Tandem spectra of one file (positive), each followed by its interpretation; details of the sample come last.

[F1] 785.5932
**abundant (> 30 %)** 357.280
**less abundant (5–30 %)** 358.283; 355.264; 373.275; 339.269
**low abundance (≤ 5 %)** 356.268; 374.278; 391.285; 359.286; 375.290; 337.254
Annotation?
Main product ions: 373.275 C24H37O3+, 357.280 C24H37O2+, 355.264 C24H35O2+, 339.269 C24H35O+. Composition C48H81O8+; not identified further. Likely class: Steroids and steroid derivatives. Confidence 1.00. RT 5.1 min.
Ranked candidates for C24H40O4 [2M+H]+: 0.30 Deoxycholic acid, CC(CCC(=O)O)C1CCC2C3CCC4CC(O)CCC4(C)C3CC(O)C12C | 0.13 ChenoDeoxyCholic acid, CC(CCC(=O)O)C1CCC2C3C(O)CC4CC(O)CCC4(C)C3CCC12C | 0.05 Hyodeoxycholic acid, CC(CCC(=O)O)C1CCC2C3CC(O)C4CC(O)CCC4(C)C3CCC12C | 0.04 CC(CCC(=O)O)C1CCC2C3CCC4CC(O)CCC4(C)C3C(O)CC12C | 0.03 1beta,3alpha-Dihydroxy-5beta-cholan-24-oic Acid, CC(CCC(=O)O)C1CCC2C3CCC4CC(O)CC(O)C4(C)C3CCC12C | 0.45 none of these

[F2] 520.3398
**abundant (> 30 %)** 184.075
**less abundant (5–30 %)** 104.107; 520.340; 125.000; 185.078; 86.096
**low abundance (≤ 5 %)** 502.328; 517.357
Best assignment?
Peaks explained: 184.075 C5H15NO4P+, 125.000 C2H6O4P+, 104.107 C5H14NO+. lysophosphatidylcholine; LPC 18:2; C26H50NO7P; [M+H]+. RT 5.3 min.

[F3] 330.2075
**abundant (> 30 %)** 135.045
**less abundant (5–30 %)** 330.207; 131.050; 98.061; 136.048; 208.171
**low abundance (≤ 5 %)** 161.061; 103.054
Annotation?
Fragment formulas: 135.045 C8H7O2+, 131.050 C9H7O+, 98.061 C5H8NO+. Composition C20H28NO3+; not identified further. Likely class: Benzodioxoles. Confidence 1.00. RT 5.4 min.

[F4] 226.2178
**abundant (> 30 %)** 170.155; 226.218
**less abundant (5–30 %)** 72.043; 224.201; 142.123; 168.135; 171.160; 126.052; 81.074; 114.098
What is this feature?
Assigned ions: 170.155 C10H20NO+, 142.123 C8H16NO+, 72.043 C3H6NO+. Likely formula C14H27NO ([M+H]+, ion C14H28NO+). Confidence 0.94. RT 5.5 min.

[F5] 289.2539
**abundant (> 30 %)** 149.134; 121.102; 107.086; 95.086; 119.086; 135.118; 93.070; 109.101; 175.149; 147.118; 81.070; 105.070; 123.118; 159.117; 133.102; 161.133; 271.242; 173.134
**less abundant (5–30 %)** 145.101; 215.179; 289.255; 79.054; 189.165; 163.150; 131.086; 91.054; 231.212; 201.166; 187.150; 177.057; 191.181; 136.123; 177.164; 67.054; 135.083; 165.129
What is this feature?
Fragments: 149.134 C11H17+, 135.118 C10H15+, 121.102 C9H13+, 119.086 C9H11+, 107.086 C8H11+, 95.086 C7H11+. Composition C20H33O+; not identified further. Confidence 1.00. RT 5.6 min.

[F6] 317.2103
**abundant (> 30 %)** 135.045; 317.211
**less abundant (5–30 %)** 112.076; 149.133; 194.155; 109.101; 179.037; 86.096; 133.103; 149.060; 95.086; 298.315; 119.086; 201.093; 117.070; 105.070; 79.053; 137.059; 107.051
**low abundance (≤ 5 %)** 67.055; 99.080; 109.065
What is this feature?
Composition C18H30NaO3+; not identified further. Another ion of the same compound would help confirm this. Confidence 0.98. RT 5.6 min.

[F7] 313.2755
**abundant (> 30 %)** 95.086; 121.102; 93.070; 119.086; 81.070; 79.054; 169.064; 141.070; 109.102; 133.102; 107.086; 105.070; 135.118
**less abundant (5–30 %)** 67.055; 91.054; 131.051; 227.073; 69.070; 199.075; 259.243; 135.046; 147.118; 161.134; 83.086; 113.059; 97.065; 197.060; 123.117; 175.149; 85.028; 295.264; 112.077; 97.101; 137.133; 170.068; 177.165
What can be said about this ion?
Fragment formulas: 121.102 C9H13+, 119.086 C9H11+, 95.086 C7H11+, 93.070 C7H9+, 81.070 C6H9+, 79.054 C6H7+. Composition C19H37O3+; not identified further. Confidence 0.95. RT 5.7 min.

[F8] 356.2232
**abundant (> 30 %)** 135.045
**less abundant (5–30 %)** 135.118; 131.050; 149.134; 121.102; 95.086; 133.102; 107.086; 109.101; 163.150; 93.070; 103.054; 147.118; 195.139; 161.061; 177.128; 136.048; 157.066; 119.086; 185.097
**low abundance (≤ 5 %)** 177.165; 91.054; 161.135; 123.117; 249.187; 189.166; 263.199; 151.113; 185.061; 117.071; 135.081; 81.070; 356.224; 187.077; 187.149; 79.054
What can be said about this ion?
Fragment formulas: 135.118 C10H15+, 135.045 C8H7O2+. Composition C22H30NO3+; not identified further. Likely class: Benzodioxoles. Confidence 1.00. RT 5.8 min.

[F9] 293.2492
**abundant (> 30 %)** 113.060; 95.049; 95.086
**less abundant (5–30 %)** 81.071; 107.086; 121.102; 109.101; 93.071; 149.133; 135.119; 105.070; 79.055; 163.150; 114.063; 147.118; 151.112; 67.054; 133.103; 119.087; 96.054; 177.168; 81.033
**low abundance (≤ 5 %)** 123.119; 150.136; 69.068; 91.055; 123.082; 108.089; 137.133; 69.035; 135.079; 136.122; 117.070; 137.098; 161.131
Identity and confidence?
Peaks explained: 113.060 C6H9O2+, 95.086 C7H11+, 95.049 C6H7O+, 81.071 C6H9+. Composition C19H33O2+; not identified further. Confidence 1.00. RT 5.9 min.
Ranked candidates for C19H32O2 [M+H]+: 0.08 1-hydroxynonadeca-2,5,10-trien-4-one, CCCCCCCCC=CCCCC=CC(=O)C=CCO | 0.92 none of these

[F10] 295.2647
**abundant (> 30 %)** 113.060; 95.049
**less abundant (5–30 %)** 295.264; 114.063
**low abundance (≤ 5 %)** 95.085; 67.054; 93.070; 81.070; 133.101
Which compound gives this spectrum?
Assigned ions: 113.060 C6H9O2+, 95.085 C7H11+, 95.049 C6H7O+, 67.054 C5H7+. Composition C19H35O2+; not identified further. Confidence 1.00. RT 6.3 min.

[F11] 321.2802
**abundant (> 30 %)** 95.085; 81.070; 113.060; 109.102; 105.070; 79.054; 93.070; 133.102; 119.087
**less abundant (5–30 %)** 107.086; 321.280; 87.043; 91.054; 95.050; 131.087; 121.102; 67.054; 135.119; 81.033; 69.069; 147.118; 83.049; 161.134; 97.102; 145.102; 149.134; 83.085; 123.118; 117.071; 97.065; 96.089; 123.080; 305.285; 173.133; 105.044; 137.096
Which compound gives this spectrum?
Composition C21H37O2+; not identified further. Confidence 1.00. RT 6.6 min.

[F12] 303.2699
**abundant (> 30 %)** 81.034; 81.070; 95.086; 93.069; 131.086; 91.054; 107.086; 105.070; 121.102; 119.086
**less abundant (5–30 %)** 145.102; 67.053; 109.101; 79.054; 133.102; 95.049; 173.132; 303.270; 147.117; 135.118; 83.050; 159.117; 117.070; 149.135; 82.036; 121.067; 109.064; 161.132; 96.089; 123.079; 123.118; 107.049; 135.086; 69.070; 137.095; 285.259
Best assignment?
Assigned ions: 95.086 C7H11+, 93.069 C7H9+, 81.070 C6H9+, 81.034 C5H5O+. Composition C21H35O+; not identified further. Confidence 1.00. RT 6.7 min.

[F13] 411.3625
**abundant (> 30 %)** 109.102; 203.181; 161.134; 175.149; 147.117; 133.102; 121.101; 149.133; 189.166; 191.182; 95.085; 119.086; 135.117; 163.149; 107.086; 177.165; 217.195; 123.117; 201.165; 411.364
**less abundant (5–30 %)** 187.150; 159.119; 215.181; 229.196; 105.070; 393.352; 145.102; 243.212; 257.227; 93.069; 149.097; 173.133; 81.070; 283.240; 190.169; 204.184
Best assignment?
Assigned ions: 203.181 C15H23+, 175.149 C13H19+, 161.134 C12H17+, 147.117 C11H15+, 133.102 C10H13+, 109.102 C8H13+. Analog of Soyaspongenol C (CC1(C)C=CC2(C)CCC3(C)C(=CCC4C5(C)CCC(O)C(C)(CO)C5CCC43C)C2C1); mass difference -30.0106, -CH2O. So [M+H]+ of C29H46O. The scaffold is a hypothesis. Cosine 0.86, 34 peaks. RT 6.7 min.

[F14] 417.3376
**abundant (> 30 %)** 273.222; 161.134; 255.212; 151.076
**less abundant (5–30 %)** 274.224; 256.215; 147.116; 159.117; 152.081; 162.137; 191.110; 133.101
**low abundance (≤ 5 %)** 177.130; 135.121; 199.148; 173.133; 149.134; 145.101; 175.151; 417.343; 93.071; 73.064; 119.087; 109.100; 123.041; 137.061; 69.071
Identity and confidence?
C27H44O3, [M+H]+: Tigogenin or an isomer (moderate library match). CC12CCC3C(CCC4CC(O)CCC43C)C1CC1OC3(CCC(C)CO3)C(C)C12. Compound class: Prenol lipids. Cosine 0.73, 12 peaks. RT 7.1 min.

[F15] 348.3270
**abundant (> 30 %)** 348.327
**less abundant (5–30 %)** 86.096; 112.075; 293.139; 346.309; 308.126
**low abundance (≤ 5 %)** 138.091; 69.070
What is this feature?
Composition C23H42NO+; not identified further. Likely class: Piperidines. Confidence 0.98. RT 7.5 min.

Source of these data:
Source: Homo sapiens
Mass spectrometer: maXis
Method: positive polarity, maXis Q-TOF
Material: homogenized human fecal material
Project: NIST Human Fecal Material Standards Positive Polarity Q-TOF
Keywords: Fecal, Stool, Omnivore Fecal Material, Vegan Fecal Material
